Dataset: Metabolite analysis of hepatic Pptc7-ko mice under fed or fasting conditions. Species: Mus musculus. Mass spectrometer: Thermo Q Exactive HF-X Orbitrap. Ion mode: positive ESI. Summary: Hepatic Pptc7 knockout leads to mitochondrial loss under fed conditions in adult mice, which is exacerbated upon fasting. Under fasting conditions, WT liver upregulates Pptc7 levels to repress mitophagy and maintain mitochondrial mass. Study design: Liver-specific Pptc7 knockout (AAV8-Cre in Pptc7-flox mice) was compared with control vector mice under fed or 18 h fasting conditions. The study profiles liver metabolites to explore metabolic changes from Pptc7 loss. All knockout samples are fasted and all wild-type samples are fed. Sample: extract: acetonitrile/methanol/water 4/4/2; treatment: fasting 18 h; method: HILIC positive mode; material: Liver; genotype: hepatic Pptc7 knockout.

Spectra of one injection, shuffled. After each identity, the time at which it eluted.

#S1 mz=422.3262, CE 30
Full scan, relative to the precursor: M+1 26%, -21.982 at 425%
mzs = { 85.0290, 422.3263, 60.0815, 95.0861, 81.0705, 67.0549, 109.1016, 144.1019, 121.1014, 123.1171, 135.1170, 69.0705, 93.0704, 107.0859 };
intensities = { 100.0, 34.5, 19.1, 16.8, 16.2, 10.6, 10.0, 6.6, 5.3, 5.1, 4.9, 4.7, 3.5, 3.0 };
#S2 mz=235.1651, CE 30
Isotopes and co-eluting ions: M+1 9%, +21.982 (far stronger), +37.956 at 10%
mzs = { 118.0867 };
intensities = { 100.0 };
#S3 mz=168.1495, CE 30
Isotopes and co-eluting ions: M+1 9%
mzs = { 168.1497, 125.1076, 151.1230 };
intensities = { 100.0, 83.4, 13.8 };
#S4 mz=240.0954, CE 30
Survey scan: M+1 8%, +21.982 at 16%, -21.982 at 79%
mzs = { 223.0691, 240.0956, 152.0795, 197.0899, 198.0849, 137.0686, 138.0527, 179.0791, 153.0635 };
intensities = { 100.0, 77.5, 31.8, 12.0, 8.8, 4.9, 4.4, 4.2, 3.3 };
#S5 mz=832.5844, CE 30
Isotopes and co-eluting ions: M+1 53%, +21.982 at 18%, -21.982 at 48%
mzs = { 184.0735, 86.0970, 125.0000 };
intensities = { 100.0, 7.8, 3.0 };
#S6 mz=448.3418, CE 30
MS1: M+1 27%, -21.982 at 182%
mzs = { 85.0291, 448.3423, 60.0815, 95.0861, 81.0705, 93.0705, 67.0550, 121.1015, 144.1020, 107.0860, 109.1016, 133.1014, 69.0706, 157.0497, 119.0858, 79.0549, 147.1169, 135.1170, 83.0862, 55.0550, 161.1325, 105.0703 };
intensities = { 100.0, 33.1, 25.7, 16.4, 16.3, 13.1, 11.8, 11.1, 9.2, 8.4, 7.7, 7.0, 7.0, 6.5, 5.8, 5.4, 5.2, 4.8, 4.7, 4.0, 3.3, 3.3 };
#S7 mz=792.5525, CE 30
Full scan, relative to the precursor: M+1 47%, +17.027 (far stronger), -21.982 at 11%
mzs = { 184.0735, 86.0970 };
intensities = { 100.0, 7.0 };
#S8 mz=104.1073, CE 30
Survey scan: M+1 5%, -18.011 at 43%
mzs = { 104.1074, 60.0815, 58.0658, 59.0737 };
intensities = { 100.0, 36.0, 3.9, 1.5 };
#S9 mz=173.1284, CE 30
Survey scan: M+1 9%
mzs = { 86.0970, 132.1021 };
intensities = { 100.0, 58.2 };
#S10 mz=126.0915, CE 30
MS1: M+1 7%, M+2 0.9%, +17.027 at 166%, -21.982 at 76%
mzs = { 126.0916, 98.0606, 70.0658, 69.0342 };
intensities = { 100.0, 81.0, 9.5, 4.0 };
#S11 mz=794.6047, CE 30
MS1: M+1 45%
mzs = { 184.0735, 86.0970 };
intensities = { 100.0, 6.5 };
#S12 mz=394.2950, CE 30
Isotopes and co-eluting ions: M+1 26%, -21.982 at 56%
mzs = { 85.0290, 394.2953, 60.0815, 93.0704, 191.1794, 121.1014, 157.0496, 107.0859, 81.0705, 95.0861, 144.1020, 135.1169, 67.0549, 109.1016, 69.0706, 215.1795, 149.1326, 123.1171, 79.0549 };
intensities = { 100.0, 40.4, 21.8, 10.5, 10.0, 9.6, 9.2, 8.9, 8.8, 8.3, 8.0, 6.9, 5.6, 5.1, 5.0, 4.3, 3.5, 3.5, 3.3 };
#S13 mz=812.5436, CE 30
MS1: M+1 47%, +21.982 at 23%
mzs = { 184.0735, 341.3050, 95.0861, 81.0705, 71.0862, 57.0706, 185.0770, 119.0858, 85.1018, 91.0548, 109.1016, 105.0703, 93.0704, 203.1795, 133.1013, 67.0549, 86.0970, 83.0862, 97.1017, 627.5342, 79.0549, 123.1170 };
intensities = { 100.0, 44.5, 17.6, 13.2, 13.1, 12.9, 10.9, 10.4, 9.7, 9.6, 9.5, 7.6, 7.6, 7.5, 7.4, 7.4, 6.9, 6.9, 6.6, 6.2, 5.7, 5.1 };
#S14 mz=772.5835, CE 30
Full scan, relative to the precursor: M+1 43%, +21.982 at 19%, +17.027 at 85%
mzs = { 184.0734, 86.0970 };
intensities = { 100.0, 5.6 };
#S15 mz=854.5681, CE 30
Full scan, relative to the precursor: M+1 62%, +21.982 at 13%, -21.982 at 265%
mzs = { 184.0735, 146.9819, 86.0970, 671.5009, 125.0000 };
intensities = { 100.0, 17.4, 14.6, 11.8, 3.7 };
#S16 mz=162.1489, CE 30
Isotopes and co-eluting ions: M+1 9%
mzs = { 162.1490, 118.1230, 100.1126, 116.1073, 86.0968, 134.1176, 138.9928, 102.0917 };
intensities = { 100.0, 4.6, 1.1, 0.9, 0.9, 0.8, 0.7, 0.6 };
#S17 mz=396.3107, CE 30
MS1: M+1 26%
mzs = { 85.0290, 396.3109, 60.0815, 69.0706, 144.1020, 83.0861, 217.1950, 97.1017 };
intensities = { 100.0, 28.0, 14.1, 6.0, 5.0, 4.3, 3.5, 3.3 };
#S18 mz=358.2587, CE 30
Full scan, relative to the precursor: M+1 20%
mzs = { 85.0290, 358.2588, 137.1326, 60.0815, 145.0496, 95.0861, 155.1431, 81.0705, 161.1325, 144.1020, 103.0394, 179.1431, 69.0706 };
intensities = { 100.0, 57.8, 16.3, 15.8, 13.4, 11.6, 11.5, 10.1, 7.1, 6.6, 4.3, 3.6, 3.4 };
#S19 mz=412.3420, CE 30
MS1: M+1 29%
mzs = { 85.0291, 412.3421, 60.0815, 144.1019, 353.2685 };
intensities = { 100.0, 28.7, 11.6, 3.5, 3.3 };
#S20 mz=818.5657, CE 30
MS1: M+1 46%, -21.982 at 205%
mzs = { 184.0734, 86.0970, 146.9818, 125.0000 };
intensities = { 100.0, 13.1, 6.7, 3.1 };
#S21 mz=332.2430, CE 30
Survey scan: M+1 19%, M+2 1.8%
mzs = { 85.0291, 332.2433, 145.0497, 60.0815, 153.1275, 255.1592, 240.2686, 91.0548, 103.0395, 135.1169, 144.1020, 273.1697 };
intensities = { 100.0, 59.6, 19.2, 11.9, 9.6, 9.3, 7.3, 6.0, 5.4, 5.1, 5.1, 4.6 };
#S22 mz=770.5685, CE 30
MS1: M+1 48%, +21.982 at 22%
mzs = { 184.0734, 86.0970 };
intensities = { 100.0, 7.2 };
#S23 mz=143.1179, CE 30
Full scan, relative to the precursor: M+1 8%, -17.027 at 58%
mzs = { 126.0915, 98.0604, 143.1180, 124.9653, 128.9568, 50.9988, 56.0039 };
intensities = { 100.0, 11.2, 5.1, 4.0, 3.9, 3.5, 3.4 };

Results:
S1 (422.3262): Ion formula C25H44NO4+; adduct and structure open. Class: Fatty Acyls. Estimated probability 1.00. Elutes at 439 s.
Peak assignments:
- 60.0815 C3H10N+
- 67.0549 C5H7+
- 69.0705 C5H9+
- 81.0705 C6H9+
- 85.0290 C4H5O2+
- 95.0861 C7H11+
- 109.1016 C8H13+
- 121.1014 C9H13+
- 123.1171 C9H15+
- 135.1170 C10H15+
- 144.1019 C7H14NO2+
- 422.3263 precursor
S2 (235.1651): Ion formula C10H23N2O4+; adduct and structure open. Class: Carboxylic acids and derivatives. Estimated probability 0.99. Elutes at 552 s.
Peak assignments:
- 118.0867 C5H12NO2+
S3 (168.1495): Likely formula C9H17N3 ([M+H]+, ion C9H18N3+). Estimated probability 0.92. Elutes at 515 s.
Peak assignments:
- 125.1076 C7H13N2+ (C2H5N lost)
- 151.1230 C9H15N2+ (NH3 lost)
- 168.1497 precursor
S4 (240.0954): Best structure, with high confidence: Acetylcitrulline, CC(=O)NC(CCCNC(N)=O)C(=O)O (C8H15N3O4, [M+Na]+). Class: Carboxylic acids and derivatives. Estimated probability 0.97. Elutes at 575 s.
Chance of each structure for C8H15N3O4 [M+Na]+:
- Acetylcitrulline, CC(=O)NC(CCCNC(N)=O)C(=O)O: 0.97
- something else: 0.03
Peak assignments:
- 137.0686 C5H10N2NaO+
- 138.0527 C5H9NNaO2+
- 152.0795 C5H11N3NaO+ (C3H4O3 lost)
- 179.0791 C7H12N2NaO2+ (CH3NO2 lost)
- 197.0899 C7H14N2NaO3+ (HNCO lost)
- 198.0849 C6H13N3NaO3+ (C2H2O lost)
- 223.0691 C8H12N2NaO4+ (NH3 lost)
- 240.0956 precursor
S5 (832.5844): PC 40:7, C48H82NO8P, [M+H]+; phosphatidylcholine by its class-specific fragments. Elutes at 441 s.
Peak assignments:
- 86.0970 C5H12N+
- 184.0735 C5H15NO4P+
S6 (448.3418): Ion formula C27H46NO4+; adduct and structure open. Class: Fatty Acyls. Estimated probability 1.00. Elutes at 463 s.
Peak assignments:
- 60.0815 C3H10N+
- 67.0550 C5H7+
- 69.0706 C5H9+
- 79.0549 C6H7+
- 81.0705 C6H9+
- 83.0862 C6H11+
- 85.0291 C4H5O2+
- 93.0705 C7H9+
- 95.0861 C7H11+
- 107.0860 C8H11+
- 109.1016 C8H13+
- 119.0858 C9H11+
- 121.1015 C9H13+
- 133.1014 C10H13+
- 135.1170 C10H15+
- 144.1020 C7H14NO2+
- 147.1169 C11H15+
- 157.0497 C7H9O4+
- 448.3423 precursor
S7 (792.5525): Ion formula C43H80NNaO8P+; adduct and structure open. Class: Glycerophospholipids. Another ion of the same compound would help confirm this. Elutes at 443 s.
Peak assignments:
- 86.0970 C5H12N+
S8 (104.1073): Ion formula C5H14NO+; adduct and structure open. Class: Organonitrogen compounds. Possibly formed in the source. Elutes at 488 s.
Peak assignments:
- 58.0658 C3H8N+ (C2H6O lost)
- 60.0815 C3H10N+ (C2H4O lost)
- 104.1074 precursor
S9 (173.1284): Ion formula C8H17N2O2+; adduct and structure open. Class: Carboxylic acids and derivatives. Elutes at 503 s.
Peak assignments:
- 86.0970 C5H12N+ (C3H5NO2 lost)
- 132.1021 C6H14NO2+ (C2H3N lost)
S10 (126.0915): Ion formula C7H12NO+; adduct and structure open. Elutes at 542 s.
Chance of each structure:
- 1-(3-hydroxypropyl)pyrrolidin-2-one, O=C1CCCN1CCCO as [M+H-H2O]+: 0.34
- 1-prop-2-enylpyrrolidin-2-one, C=CCN1CCCC1=O as [M+H]+: 0.03
- something else: 0.63
Peak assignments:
- 69.0342 C4H5O+ (C3H7N lost)
- 70.0658 C4H8N+ (C3H4O lost)
- 98.0606 C5H8NO+ (C2H4 lost)
- 126.0916 precursor
S11 (794.6047): Level 3: PC O-38:5 | C46H84NO7P | [M+H]+. Elutes at 443 s.
Peak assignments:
- 86.0970 C5H12N+
- 184.0735 C5H15NO4P+
S12 (394.2950): Ion formula C23H40NO4+; adduct and structure open. Class: Fatty Acyls. Estimated probability 1.00. Elutes at 468 s.
Peak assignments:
- 60.0815 C3H10N+
- 67.0549 C5H7+
- 69.0706 C5H9+
- 81.0705 C6H9+
- 85.0290 C4H5O2+
- 93.0704 C7H9+
- 95.0861 C7H11+
- 107.0859 C8H11+
- 109.1016 C8H13+
- 121.1014 C9H13+
- 135.1169 C10H15+
- 144.1020 C7H14NO2+
- 157.0496 C7H9O4+
- 191.1794 C14H23+
- 215.1795 C16H23+
- 394.2953 precursor
S13 (812.5436): Likely formula C44H78NO10P ([M+H]+, ion C44H79NO10P+). Class: Glycerophospholipids. Estimated probability 0.97. Elutes at 455 s.
Peak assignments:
- 57.0706 C4H9+
- 67.0549 C5H7+
- 71.0862 C5H11+
- 79.0549 C6H7+
- 81.0705 C6H9+
- 83.0862 C6H11+
- 85.1018 C6H13+
- 86.0970 C5H12N+
- 91.0548 C7H7+
- 93.0704 C7H9+
- 95.0861 C7H11+
- 97.1017 C7H13+
- 105.0703 C8H9+
- 109.1016 C8H13+
- 119.0858 C9H11+
- 123.1170 C9H15+
- 133.1013 C10H13+
- 184.0735 C5H15NO4P+
- 203.1795 C15H23+
- 341.3050 C21H41O3+
S14 (772.5835): Ion formula C43H83NO8P+; adduct and structure open. Class: Glycerophospholipids. Elutes at 446 s.
Peak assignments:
- 86.0970 C5H12N+
- 184.0734 C5H15NO4P+
S15 (854.5681): Ion formula C48H82NNaO8P+; adduct and structure open. Class: Glycerophospholipids. Another ion of the same compound would help confirm this. Estimated probability 0.97. Elutes at 440 s.
Peak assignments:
- 86.0970 C5H12N+
- 146.9819 C2H5NaO4P+
S16 (162.1489): Ion formula C8H20NO2+; adduct and structure open. Class: Organonitrogen compounds. Elutes at 507 s.
Peak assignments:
- 86.0968 C5H12N+ (C3H8O2 lost)
- 100.1126 C6H14N+ (C2H6O2 lost)
- 102.0917 C5H12NO+ (C3H8O lost)
- 116.1073 C6H14NO+ (C2H6O lost)
- 118.1230 C6H16NO+ (C2H4O lost)
- 134.1176 C6H16NO2+ (C2H4 lost)
- 162.1490 precursor
S17 (396.3107): Ion formula C23H42NO4+; adduct and structure open. Class: Fatty Acyls. Elutes at 471 s.
Peak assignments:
- 60.0815 C3H10N+
- 69.0706 C5H9+
- 83.0861 C6H11+
- 85.0290 C4H5O2+
- 144.1020 C7H14NO2+
- 396.3109 precursor
S18 (358.2587): Level 3: CAR 12:1;O | C19H35NO5 | [M+H]+. Elutes at 495 s.
Peak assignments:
- 60.0815 C3H10N+
- 81.0705 C6H9+
- 85.0290 C4H5O2+
- 95.0861 C7H11+
- 103.0394 C4H7O3+
- 137.1326 C10H17+
- 144.1020 C7H14NO2+
- 145.0496 C6H9O4+
- 155.1431 C10H19O+
- 161.1325 C12H17+
- 358.2588 precursor
S19 (412.3420): CAR 17:1, C24H45NO4, [M+H]+; acylcarnitine by its class-specific fragments. Double-bond position and branching are not determined. Elutes at 468 s.
Peak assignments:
- 60.0815 C3H10N+
- 85.0291 C4H5O2+
- 412.3421 precursor
S20 (818.5657): Ion formula C45H82NNaO8P+; adduct and structure open. Class: Glycerophospholipids. Elutes at 443 s.
Peak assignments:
- 86.0970 C5H12N+
- 146.9818 C2H5NaO4P+
S21 (332.2430): Level 3: CAR 10:0;O | C17H33NO5 | [M+H]+. Only the carbons, unsaturation and extra oxygens of the chain are known. Elutes at 502 s.
Peak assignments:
- 60.0815 C3H10N+
- 85.0291 C4H5O2+
- 91.0548 C7H7+
- 103.0395 C4H7O3+
- 135.1169 C10H15+
- 144.1020 C7H14NO2+
- 145.0497 C6H9O4+
- 153.1275 C10H17O+
- 255.1592 C14H23O4+ (C3H11NO lost)
- 273.1697 C14H25O5+ (C3H9N lost)
- 332.2433 precursor
S22 (770.5685): Ion formula C43H81NO8P+; adduct and structure open. Class: Glycerophospholipids. Estimated probability 1.00. Elutes at 446 s.
Peak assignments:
- 86.0970 C5H12N+
- 184.0734 C5H15NO4P+
S23 (143.1179): Ion formula C7H15N2O+; adduct and structure open. Elutes at 545 s.
Chance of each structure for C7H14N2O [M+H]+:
- 1-(3-aminopropyl)pyrrolidin-2-one, NCCCN1CCCC1=O: 0.22
- 5-(2-aminoethyl)-1-methylpyrrolidin-2-one, CN1C(=O)CCC1CCN: 0.03
- something else: 0.75
Peak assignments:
- 98.0604 C5H8NO+ (C2H7N lost)
- 126.0915 C7H12NO+ (NH3 lost)
- 143.1180 precursor
